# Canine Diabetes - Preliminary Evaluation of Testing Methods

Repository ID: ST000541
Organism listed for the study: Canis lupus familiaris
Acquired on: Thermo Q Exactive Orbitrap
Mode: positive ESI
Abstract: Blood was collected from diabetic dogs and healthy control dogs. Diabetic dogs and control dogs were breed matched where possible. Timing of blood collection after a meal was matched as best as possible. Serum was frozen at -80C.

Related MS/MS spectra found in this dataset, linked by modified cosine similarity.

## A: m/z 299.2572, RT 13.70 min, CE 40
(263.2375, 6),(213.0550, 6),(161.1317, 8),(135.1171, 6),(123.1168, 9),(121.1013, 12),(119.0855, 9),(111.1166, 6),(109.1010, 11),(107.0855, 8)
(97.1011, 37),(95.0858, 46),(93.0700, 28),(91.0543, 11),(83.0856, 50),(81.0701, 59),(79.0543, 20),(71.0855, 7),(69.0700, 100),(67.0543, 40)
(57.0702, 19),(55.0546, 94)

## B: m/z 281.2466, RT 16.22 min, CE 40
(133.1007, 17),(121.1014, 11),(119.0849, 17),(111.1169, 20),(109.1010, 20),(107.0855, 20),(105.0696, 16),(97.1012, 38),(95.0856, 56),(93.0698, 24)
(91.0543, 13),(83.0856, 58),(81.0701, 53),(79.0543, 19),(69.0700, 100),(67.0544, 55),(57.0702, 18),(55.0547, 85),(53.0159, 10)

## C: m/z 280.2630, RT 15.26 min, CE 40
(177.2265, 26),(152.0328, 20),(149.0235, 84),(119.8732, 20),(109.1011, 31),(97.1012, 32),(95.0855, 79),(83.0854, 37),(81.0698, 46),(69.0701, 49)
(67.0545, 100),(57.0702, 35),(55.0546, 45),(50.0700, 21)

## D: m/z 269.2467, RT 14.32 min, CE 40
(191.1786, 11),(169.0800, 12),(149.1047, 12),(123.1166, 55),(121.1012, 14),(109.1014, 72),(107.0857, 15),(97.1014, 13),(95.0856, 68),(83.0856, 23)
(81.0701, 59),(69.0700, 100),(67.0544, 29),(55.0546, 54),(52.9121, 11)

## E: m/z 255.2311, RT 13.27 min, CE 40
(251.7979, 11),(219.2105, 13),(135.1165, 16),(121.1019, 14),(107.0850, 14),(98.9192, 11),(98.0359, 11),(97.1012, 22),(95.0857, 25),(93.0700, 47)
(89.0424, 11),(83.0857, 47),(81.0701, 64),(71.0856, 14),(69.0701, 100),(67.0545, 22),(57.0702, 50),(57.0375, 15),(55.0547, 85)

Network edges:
A - B: 18.0106 (+H2O)
B - E: 26.0155 (+C2H2)
B - D: 12.0000 (+C)
B - C: 0.9836 (+O -HN)

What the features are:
B: Level 3: C18H32O2 | [M+H]+ | FA 18:2 or isomer.
A: Composition C18H35O3+; not identified further.
E: Composition C16H31O2+; not identified further.
D: Composition C17H33O2+; not identified further.
C: Composition C18H34NO+; not identified further.
